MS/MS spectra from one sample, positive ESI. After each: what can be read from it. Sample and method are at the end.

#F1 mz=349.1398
84.0439 89 C4H6NO+
86.0981 144
120.0818 79 C8H10N+
130.0658 999 C9H8N+
132.1028 186 C6H14NO2+
138.0576 99
144.0810 733 C10H10N+
146.0613 206 C9H8NO+
156.0812 90 C11H10N+
170.0599 612 C11H8NO+
171.0639 82
174.0772 71 C7H12NO4+
182.0621 79
188.0703 198 C11H10NO2+
192.0798 105 C11H12O3+•
195.0914 208 C13H11N2+
210.0912 647 C14H12NO+
221.1310 198
240.1003 81
241.0983 94 C14H13N2O2+
258.1129 326 C15H16NO3+
259.1115 97
267.1355 213 C13H19N2O4+
276.1216 297
285.1264 94
331.1292 521 C17H19N2O5+
332.1307 142
349.1373 146 precursor
ID: Ion C17H21N2O6+, likely [M+H]+ of C17H20N2O6; structure open. Estimated probability 0.75. Eluted at 0.7 min.

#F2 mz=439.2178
120.0855 47
131.1306 45
147.0443 999 C9H7O2+
148.0466 105
218.1167 116
240.1326 64
260.1371 55
277.1669 84 C14H21N4O2+
284.1121 72
439.2201 439
ID: Ion C20H31N4O7+, likely [M+H]+ of C20H30N4O7; structure open. Estimated probability 0.92. Eluted at 1.1 min.
Possible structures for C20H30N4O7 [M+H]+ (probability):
N=C(N)NCCCCNC(=O)C=Cc1ccc(OC2OC(CO)C(O)C(O)C2O)cc1 (in silico) (0.20)
other (0.80)

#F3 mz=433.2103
116.0715 45 C5H10NO2+
144.0798 67
146.0599 221 C9H8NO+
159.0907 50
188.0707 999 C11H10NO2+
189.0750 110
205.0973 220 C11H13N2O2+
ID: Ion C21H29N4O6+, likely [M+H]+ of C21H28N4O6; structure open. Estimated probability 0.95. Eluted at 1.0 min.

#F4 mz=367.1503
110.0720 161
118.0660 86 C8H8N+
120.0826 67
122.0608 62
130.0652 325 C9H8N+
132.0804 148 C9H10N+
144.0810 349 C10H10N+
146.0596 768 C9H8NO+
147.0646 111
156.0800 275
157.0826 58
168.0828 98
170.0622 73
172.0579 101
176.0812 70
183.0884 90
188.0708 999 C11H10NO2+
189.0748 96
202.0872 84 C12H12NO2+
218.0646 163
221.1016 90
229.0968 230 C13H13N2O2+
230.0971 62
258.1125 176 C15H16NO3+
276.1234 104 C15H18NO4+
281.1508 70
303.1355 119 C16H19N2O4+
332.1139 204 C17H18NO6+
ID: C17H22N2O7, [M+H]+: 1-beta-D-Glucopyranosyl-L-tryptophan or an isomer (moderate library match). NC(Cc1cn(C2OC(CO)C(O)C(O)C2O)c2ccccc12)C(=O)O. Eluted at 0.7 min.

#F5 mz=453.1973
84.0442 68 C4H6NO+
110.0721 48 C5H8N3+
116.0708 623 C5H10NO2+
120.0795 50
147.0443 242 C9H7O2+
166.0882 48
181.0969 124 C9H13N2O2+
209.0905 140
211.1090 59 C10H15N2O3+
213.1238 63 C10H17N2O3+
227.1032 999 C10H15N2O4+
228.1068 134
229.1541 49 C11H21N2O3+
275.1543 40 C19H19N2+
276.1385 56 C19H18NO+
437.1964 43
ID: Ion formula C20H29N4O8+; adduct and structure open. Estimated probability 0.93. Eluted at 0.6 min.

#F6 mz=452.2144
70.0661 45 C4H8N+
84.0470 70
116.0710 148 C5H10NO2+
129.0654 145 C5H9N2O2+
167.0819 57 C8H11N2O2+
195.0773 58 C9H11N2O3+
212.1013 81
213.1237 999 C10H17N2O3+
214.1264 121
240.1006 40
ID: Ion C20H30N5O7+, likely [M+H]+ of C20H29N5O7; structure open. Estimated probability 0.97. Eluted at 1.3 min.
Possible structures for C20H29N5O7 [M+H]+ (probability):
NC(=O)CCC(NC(=O)C1CCC(=O)N1)C(=O)N1CCCC1C(=O)N1CCCC1C(=O)O (in silico) (0.21)
other (0.79)

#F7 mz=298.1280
87.0327 88
91.0554 62 C7H7+
103.0556 68
105.0699 67 C8H9+
107.0495 64 C7H7O+
120.0811 450 C8H10N+
121.0833 60
130.0655 151 C9H8N+
131.0572 270
132.0814 312 C9H10N+
134.0967 72 C9H12N+
144.0812 229 C10H10N+
152.0574 419
156.0813 171 C11H10N+
162.0924 109 C10H12NO+
166.0757 149
170.0939 44
174.0924 56 C11H12NO+
198.0921 84 C13H12NO+
216.1035 204 C13H14NO2+
234.1126 999 C13H16NO3+
235.1160 125
252.1229 44 C13H18NO4+
262.1072 324 C14H16NO4+
280.1183 163 C14H18NO5+
ID: Ion C14H20NO6+, likely [M+H]+ of C14H19NO6; structure open. Estimated probability 0.98. Eluted at 0.5 min.
Possible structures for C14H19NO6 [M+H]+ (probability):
O=C(O)C(Cc1ccccc1)NCC1(O)OCC(O)C1O (0.28)
O=CC(NC(Cc1ccccc1)C(=O)O)C(O)C(O)CO (in silico) (0.05)
O=C(O)C(Cc1ccccc1)N=CC(O)C(O)C(O)CO (in silico) (0.03)
other (0.64)

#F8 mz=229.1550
69.0695 48 C5H9+
70.0665 171
84.0452 65 C4H6NO+
84.0828 40
86.0983 248
94.0667 41
95.0602 54 C5H7N2+
110.0724 170
113.1084 80 C6H13N2+
116.0714 999 C5H10NO2+
117.0711 62 C9H9+
121.0774 164 C7H9N2+
123.0242 44
136.0827 44
138.1031 272
141.1037 47 C7H13N2O+
154.0970 41
182.0925 333
183.0889 46
208.0741 53
ID: Ion formula C11H21N2O3+; adduct and structure open. Class: Carboxylic acids and derivatives. May be an in-source fragment. Estimated probability 0.92. Eluted at 0.8 min.

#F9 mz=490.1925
116.0712 143 C5H10NO2+
120.0816 264 C8H10N+
127.0402 60 C6H7O3+
132.0798 123
143.0593 43
160.0762 72 C10H10NO+
161.0671 51
166.0871 270 C9H12NO2+
177.1019 194
178.0870 114 C10H12NO2+
181.0973 236
186.0766 83 C8H12NO4+
198.0916 46 C13H12NO+
209.0918 138
227.1028 65
244.0965 222 C14H14NO3+
246.1111 83
249.0877 56
264.1237 397 C14H18NO4+
265.1306 62 C11H21O7+
282.1315 52
292.1175 499 C15H18NO5+
293.1237 123
304.1042 42 C12H18NO8+
310.1282 999 C15H20NO6+
311.1327 171
472.1850 87 C21H30NO11+
ID: Ion C21H32NO12+, likely [M+H]+ of C21H31NO12; structure open. Estimated probability 0.96. Eluted at 0.6 min.
Possible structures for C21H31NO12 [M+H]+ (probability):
O=C(O)C(Cc1ccccc1)NCC1(O)OCC(O)C(OC2OC(CO)C(O)C(O)C2O)C1O (0.24)
O=C(O)C(Cc1ccccc1)NCC1(O)OC(CO)C(OC2OC(CO)C(O)C(O)C2O)C1O (in silico) (0.06)
other (0.70)

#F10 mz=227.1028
70.0667 406
84.0454 999 C4H6NO+ (*C1CCC(=O)N1)
85.0479 43
86.0973 80 C5H12N+
110.0714 51
113.1084 40
116.0712 959 C5H10NO2+
117.0733 42
121.0740 44
138.1021 95
181.0972 142 C9H13N2O2+
182.0922 80
209.0911 79
227.1011 43 precursor
ID: [M+H]+ of PyroGlu-Pro (C10H14N2O4); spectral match. O=C1CCC(C(=O)N2CCCC2C(=O)O)N1. Eluted at 0.6 min.

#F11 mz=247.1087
115.0565 70
118.0663 81 C8H8N+
120.0787 47
132.0466 261
132.0806 257 C9H10N+
142.0314 48
142.0650 166 C10H8N+
147.0429 43
158.0584 44
160.0762 999 C10H10NO+
161.0819 73
201.0998 102
ID: Ion C13H15N2O3+, likely [M+H]+ of C13H14N2O3; structure open. Estimated probability 0.94. Eluted at 0.9 min.

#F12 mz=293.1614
119.0492 126 C8H7O+
136.0760 101 C8H10NO+
147.0446 999 C9H7O2+
148.0471 77
164.0942 134 C9H12N2O+•
293.1609 56 precursor
ID: Ion C14H21N4O3+, likely [M+H]+ of C14H20N4O3; structure open. Class: Cinnamic acids and derivatives. Estimated probability 0.94. Eluted at 1.1 min.
Possible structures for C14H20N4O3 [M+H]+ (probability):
N=C(N)NCC(O)CCNC(=O)C=Cc1ccc(O)cc1 (0.27)
NC(N)=NCCC(O)CNC(=O)C=Cc1ccc(O)cc1 (0.04)
other (0.69)

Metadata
Source given for the study: food fermentation metagenome
MS platform: maXis
Preparation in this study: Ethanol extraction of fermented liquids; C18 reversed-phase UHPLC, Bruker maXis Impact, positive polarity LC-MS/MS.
This injection: method: C18 RP-UHPLC, positive mode, maXis Impact; extract: ethanol
Title: GFOP - Food - Plate3 fermentedLQ
